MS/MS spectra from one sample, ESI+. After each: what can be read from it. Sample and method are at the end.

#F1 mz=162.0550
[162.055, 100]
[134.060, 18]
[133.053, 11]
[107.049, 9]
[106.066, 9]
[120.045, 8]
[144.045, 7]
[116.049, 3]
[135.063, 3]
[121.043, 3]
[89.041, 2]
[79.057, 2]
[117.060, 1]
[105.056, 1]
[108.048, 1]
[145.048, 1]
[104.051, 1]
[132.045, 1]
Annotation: C9H8NO2+; most likely C9H7NO2 as [M+H]+. No structure assigned. (p = 0.94). Observed at 40 s.
Peaks:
  m/z 106.066 C7H8N+ loss of C2O2
  m/z 107.049 C7H7O+ loss of C2HNO
  m/z 116.049 C8H6N+ loss of CH2O2
  m/z 120.045 C7H6NO+ loss of C2H2O
  m/z 133.053 C8H7NO+•
  m/z 134.060 C8H8NO+ loss of CO
  m/z 144.045 C9H6NO+ loss of H2O
  m/z 162.055 C9H8NO2+ (precursor)

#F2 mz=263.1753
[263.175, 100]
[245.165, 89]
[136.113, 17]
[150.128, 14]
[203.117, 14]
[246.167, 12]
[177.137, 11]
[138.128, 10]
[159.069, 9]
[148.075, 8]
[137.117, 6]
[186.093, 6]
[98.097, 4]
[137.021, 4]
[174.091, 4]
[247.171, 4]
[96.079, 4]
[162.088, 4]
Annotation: [M+H]+, C15H22N2O2, O=C1C=CCC2C3CCC[N+]4([O-])CCCC(CN12)C34, Oxysophocarpine [level 2]. Compound class: Alkaloids and derivatives > Lupin alkaloids. Observed at 44 s.
Peaks:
  m/z 98.097 C6H12N+ loss of C9H11NO2
  m/z 136.113 C9H14N+ loss of C6H9NO2
  m/z 138.128 C9H16N+ loss of C6H7NO2
  m/z 150.128 C10H16N+ loss of C5H7NO2
  m/z 159.069 C10H9NO+•
  m/z 174.091 C11H12NO+ loss of C4H11NO
  m/z 186.093 C12H12NO+ loss of C3H11NO
  m/z 245.165 C15H21N2O+ loss of H2O
  m/z 263.175 C15H23N2O2+ (precursor)

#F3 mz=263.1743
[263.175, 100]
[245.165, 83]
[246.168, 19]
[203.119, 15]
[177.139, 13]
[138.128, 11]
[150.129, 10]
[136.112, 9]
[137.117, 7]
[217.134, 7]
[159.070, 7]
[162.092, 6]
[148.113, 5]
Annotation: C15H22N2O2, [M+H]+: Oxysophocarpine or an isomer (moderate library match). O=C1C=CCC2C3CCC[N+]4([O-])CCCC(CN12)C34. Observed at 46 s.
Peaks:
  m/z 136.112 C9H14N+ loss of C6H9NO2
  m/z 138.128 C9H16N+ loss of C6H7NO2
  m/z 148.113 C10H14N+ loss of C5H9NO2
  m/z 150.129 C10H16N+ loss of C5H7NO2
  m/z 162.092 C10H12NO+ loss of C5H11NO
  m/z 177.139 C11H17N2+ loss of C4H6O2
  m/z 203.119 C12H15N2O+ loss of C3H8O
  m/z 245.165 C15H21N2O+ loss of H2O
  m/z 263.175 C15H23N2O2+ (precursor)

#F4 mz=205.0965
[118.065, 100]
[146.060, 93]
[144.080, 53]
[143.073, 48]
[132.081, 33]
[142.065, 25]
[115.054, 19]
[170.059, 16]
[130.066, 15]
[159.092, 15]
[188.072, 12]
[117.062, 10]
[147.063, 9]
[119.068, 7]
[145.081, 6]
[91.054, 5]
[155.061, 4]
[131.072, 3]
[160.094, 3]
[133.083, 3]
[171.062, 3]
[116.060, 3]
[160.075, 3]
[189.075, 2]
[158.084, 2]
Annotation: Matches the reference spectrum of Tryptophan. Formula C11H12N2O2, ion [M+H]+, structure NC(Cc1c[nH]c2ccccc12)C(=O)O. Class: Organoheterocyclic compounds / Indoles and derivatives. Observed at 54 s.
Peaks:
  m/z 91.054 C7H7+ loss of C4H6N2O2
  m/z 115.054 C9H7+ loss of C2H6N2O2
  m/z 118.065 C8H8N+ (piece *c1c[nH]c2ccccc12)
  m/z 130.066 C9H8N+ indolylmethyl (quinolinium)
  m/z 132.081 C9H10N+ (piece *Cc1c[nH]c2ccccc12)
  m/z 142.065 C10H8N+ loss of CH5NO2
  m/z 143.073 C10H9N+•
  m/z 144.080 C10H10N+ loss of CH3NO2
  m/z 146.060 C9H8NO+ loss of C2H5NO
  m/z 159.092 C10H11N2+ tryptophan immonium

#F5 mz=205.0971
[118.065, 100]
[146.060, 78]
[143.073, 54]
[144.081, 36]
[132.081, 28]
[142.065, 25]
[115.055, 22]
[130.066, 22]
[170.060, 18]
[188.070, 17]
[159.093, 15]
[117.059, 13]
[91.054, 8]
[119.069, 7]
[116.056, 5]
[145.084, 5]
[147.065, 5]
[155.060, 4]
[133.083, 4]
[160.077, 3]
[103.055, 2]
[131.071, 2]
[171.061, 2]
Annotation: [M+H]+ of Tryptophan (C11H12N2O2); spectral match. NC(Cc1c[nH]c2ccccc12)C(=O)O. Compound class: Organoheterocyclic compounds / Indoles and derivatives. Observed at 57 s.
Peaks:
  m/z 91.054 C7H7+ loss of C4H6N2O2
  m/z 115.055 C9H7+ loss of C2H6N2O2
  m/z 117.059 C8H7N+•
  m/z 118.065 C8H8N+ (piece *c1c[nH]c2ccccc12)
  m/z 130.066 C9H8N+ indolylmethyl (quinolinium)
  m/z 132.081 C9H10N+ (piece *Cc1c[nH]c2ccccc12)
  m/z 142.065 C10H8N+ loss of CH5NO2
  m/z 143.073 C10H9N+•
  m/z 144.081 C10H10N+ loss of CH3NO2
  m/z 146.060 C9H8NO+ loss of C2H5NO
  m/z 159.093 C10H11N2+ tryptophan immonium
  m/z 170.060 C11H8NO+ loss of H2O + NH3
  m/z 188.070 C11H10NO2+ loss of NH3

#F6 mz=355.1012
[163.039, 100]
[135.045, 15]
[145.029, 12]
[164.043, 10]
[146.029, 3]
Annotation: Chlorogenic Acid, C16H18O9, [M+H]+, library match (level 2). SMILES O=C(C=Cc1ccc(O)c(O)c1)OC1CC(O)(C(=O)O)CC(O)C1O Ambiguous: Cryptochlorogenic acid (O=C(C=Cc1ccc(O)c(O)c1)OC1C(O)CC(O)(C(=O)O)CC1O) fits too. Observed at 125 s.
Peaks:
  m/z 135.045 C8H7O2+
  m/z 145.029 C9H5O2+
  m/z 163.039 C9H7O3+ loss of C7H12O6

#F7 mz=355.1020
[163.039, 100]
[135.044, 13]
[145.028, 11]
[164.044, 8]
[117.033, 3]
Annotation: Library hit: Chlorogenic Acid; C16H18O9; [M+H]+; O=C(C=Cc1ccc(O)c(O)c1)OC1CC(O)(C(=O)O)CC(O)C1O. The isomer Cryptochlorogenic acid (O=C(C=Cc1ccc(O)c(O)c1)OC1C(O)CC(O)(C(=O)O)CC1O) fits about as well. Observed at 126 s.
Peaks:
  m/z 117.033 C8H5O+
  m/z 135.044 C8H7O2+
  m/z 145.028 C9H5O2+
  m/z 163.039 C9H7O3+ loss of C7H12O6

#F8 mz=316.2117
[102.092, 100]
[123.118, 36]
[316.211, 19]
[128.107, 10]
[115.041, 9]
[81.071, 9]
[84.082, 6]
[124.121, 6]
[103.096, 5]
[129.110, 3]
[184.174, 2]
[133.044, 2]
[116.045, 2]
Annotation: C16H30NO5+; most likely C16H29NO5 as [M+H]+. No structure assigned. Class: Fatty Acyls. (p = 0.92). Observed at 150 s.
Peaks:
  m/z 81.071 C6H9+
  m/z 102.092 C5H12NO+
  m/z 123.118 C9H15+ loss of C7H15NO5
  m/z 128.107 C7H14NO+ loss of C9H16O4
  m/z 316.211 C16H30NO5+ (precursor)
Chance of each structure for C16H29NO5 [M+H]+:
  COC(=O)CCC(=O)OCCN1C(C)(C)CC(O)CC1(C)C: 11%
  CC1(C)CC(OC(=O)CCCC(=O)O)CC(C)(C)N1CCO (in silico): 3%
  COC(=O)CCC(=O)OC1CC(C)(C)N(CCO)C(C)(C)C1 (in silico): 3%
  not listed: 83%

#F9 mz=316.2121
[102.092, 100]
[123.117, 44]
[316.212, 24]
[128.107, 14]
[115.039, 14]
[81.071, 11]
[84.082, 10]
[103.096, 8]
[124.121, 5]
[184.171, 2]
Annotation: C16H30NO5+; most likely C16H29NO5 as [M+H]+. No structure assigned. Class: Fatty Acyls. (p = 0.91). Observed at 152 s.
Peaks:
  m/z 84.082 C5H10N+
  m/z 102.092 C5H12NO+
  m/z 115.039 C5H7O3+
  m/z 123.117 C9H15+ loss of C7H15NO5
  m/z 128.107 C7H14NO+ loss of C9H16O4
  m/z 316.212 C16H30NO5+ (precursor)
Chance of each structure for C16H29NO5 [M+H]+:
  COC(=O)CCC(=O)OCCN1C(C)(C)CC(O)CC1(C)C: 11%
  CC1(C)CC(OC(=O)CCCC(=O)O)CC(C)(C)N1CCO (in silico): 3%
  COC(=O)CCC(=O)OC1CC(C)(C)N(CCO)C(C)(C)C1 (in silico): 3%
  not listed: 83%

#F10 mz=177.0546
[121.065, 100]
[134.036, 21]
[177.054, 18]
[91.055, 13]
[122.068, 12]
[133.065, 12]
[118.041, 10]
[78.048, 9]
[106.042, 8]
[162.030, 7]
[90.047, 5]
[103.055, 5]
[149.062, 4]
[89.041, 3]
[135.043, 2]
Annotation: Putatively herniarin (C10H8O3, [M+H]+): COc1ccc2ccc(=O)oc2c1. Belongs to Phenylpropanoids and polyketides / Coumarins and derivatives. Observed at 181 s.
Peaks:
  m/z 91.055 C7H7+ loss of C3H2O3
  m/z 103.055 C8H7+ loss of C2H2O3
  m/z 118.041 C8H6O+•
  m/z 121.065 C8H9O+ loss of C2O2
  m/z 133.065 C9H9O+ loss of CO2
  m/z 134.036 C8H6O2+•
  m/z 177.054 C10H9O3+ (precursor)

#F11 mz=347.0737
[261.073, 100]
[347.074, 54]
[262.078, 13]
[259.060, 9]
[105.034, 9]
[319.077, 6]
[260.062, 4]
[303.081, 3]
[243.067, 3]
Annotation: Ion formula C15H16NaO8+; adduct and structure open. This ion alone may not settle the call. (p = 0.95). Observed at 207 s.
Peaks:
  m/z 105.034 C7H5O+
  m/z 261.073 C12H14NaO5+ loss of C3H2O3
  m/z 347.074 C15H16NaO8+ (precursor)

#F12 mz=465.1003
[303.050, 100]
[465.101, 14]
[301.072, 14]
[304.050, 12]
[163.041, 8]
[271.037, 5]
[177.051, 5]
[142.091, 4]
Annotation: Ion formula C21H21O12+; adduct and structure open. (p = 1.00). Observed at 219 s.
Peaks:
  m/z 301.072 C16H13O6+ loss of C5H8O6
  m/z 303.050 C15H11O7+ loss of C6H10O5
  m/z 465.101 C21H21O12+ (precursor)

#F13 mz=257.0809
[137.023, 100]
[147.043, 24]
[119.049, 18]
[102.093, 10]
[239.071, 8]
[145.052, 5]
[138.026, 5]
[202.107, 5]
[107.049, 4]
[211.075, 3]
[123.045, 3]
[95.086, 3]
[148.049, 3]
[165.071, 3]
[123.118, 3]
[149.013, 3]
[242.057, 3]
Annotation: Ion formula C15H13O4+; adduct and structure open. (p = 1.00). Observed at 220 s.
Peaks:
  m/z 119.049 C8H7O+ loss of C7H6O3
  m/z 137.023 C7H5O3+ loss of C8H8O
  m/z 239.071 C15H11O3+ loss of H2O

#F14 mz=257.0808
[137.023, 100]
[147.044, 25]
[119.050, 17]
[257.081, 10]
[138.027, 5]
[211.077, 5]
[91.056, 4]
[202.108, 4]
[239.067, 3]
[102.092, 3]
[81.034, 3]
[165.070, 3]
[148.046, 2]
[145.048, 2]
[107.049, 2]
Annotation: Putatively isoliquiritigenin (C15H12O4, [M+H]+): O=C(C=Cc1ccc(O)cc1)c1ccc(O)cc1O Alternative with the same formula: Liquiritigenin (O=C1CC(c2ccc(O)cc2)Oc2cc(O)ccc21). Observed at 222 s.
Peaks:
  m/z 81.034 C5H5O+ loss of C10H8O3
  m/z 107.049 C7H7O+ loss of C8H6O3
  m/z 119.050 C8H7O+ loss of C7H6O3
  m/z 137.023 C7H5O3+ loss of C8H8O
  m/z 147.044 C9H7O2+ loss of C6H6O2
  m/z 165.070 C13H9+ loss of C2H4O4
  m/z 257.081 C15H13O4+ (precursor)

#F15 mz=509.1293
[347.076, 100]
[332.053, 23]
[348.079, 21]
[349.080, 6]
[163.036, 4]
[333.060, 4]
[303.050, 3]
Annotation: C23H25O13+; most likely C23H24O13 as [M+H]+. No structure assigned. Class: Flavonoids. (p = 0.98). Observed at 251 s.
Peaks:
  m/z 332.053 C16H12O8+•
  m/z 347.076 C17H15O8+ loss of C6H10O5

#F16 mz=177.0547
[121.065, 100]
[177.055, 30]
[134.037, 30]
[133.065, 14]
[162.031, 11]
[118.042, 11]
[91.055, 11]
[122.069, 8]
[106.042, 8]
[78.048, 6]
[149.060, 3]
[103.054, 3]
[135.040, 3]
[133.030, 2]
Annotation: [M+H]+ of herniarin (C10H8O3); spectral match. COc1ccc2ccc(=O)oc2c1. Observed at 268 s.
Peaks:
  m/z 91.055 C7H7+ loss of C3H2O3
  m/z 103.054 C8H7+ loss of C2H2O3
  m/z 118.042 C8H6O+•
  m/z 121.065 C8H9O+ loss of C2O2
  m/z 133.065 C9H9O+ loss of CO2
  m/z 134.037 C8H6O2+•
  m/z 149.060 C9H9O2+ loss of CO
  m/z 162.031 C9H6O3+•
  m/z 177.055 C10H9O3+ (precursor)

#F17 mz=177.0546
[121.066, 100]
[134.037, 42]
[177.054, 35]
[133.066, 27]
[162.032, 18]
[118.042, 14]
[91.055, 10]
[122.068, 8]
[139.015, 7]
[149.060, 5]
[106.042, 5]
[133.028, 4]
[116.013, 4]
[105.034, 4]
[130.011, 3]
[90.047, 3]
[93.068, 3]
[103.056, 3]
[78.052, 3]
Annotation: Level 2: herniarin | C10H8O3 | [M+H]+ | COc1ccc2ccc(=O)oc2c1. Observed at 269 s.
Peaks:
  m/z 91.055 C7H7+ loss of C3H2O3
  m/z 118.042 C8H6O+•
  m/z 121.066 C8H9O+ loss of C2O2
  m/z 133.066 C9H9O+ loss of CO2
  m/z 134.037 C8H6O2+•
  m/z 149.060 C9H9O2+ loss of CO
  m/z 162.032 C9H6O3+•
  m/z 177.054 C10H9O3+ (precursor)

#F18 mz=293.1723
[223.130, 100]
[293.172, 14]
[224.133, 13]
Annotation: Ion formula C15H26NaO4+; adduct and structure open. (p = 0.90). Observed at 271 s.
Peaks:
  m/z 223.130 C11H20NaO3+ loss of C4H6O
  m/z 293.172 C15H26NaO4+ (precursor)

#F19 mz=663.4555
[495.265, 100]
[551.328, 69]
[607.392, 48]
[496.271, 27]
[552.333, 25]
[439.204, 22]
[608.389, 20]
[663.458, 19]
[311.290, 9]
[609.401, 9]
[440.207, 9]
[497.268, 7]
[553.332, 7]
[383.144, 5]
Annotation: Tris(2,4-di-tert-butylphenyl)phosphate, C42H63O4P, [M+H]+, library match (level 2). SMILES CC(C)(C)c1ccc(OP(=O)(Oc2ccc(C(C)(C)C)cc2C(C)(C)C)Oc2ccc(C(C)(C)C)cc2C(C)(C)C)c(C(C)(C)C)c1. Observed at 706 s.
Peaks:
  m/z 439.204 C26H32O4P+
  m/z 495.265 C30H40O4P+ loss of C12H24
  m/z 607.392 C38H56O4P+ loss of C4H8
  m/z 663.458 C42H64O4P+ (precursor)

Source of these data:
Source given for the study: food metagenome
Acquired on: maXis
Run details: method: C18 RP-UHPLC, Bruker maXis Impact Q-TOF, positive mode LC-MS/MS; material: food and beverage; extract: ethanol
Project: Global Foodomics dataset 3500
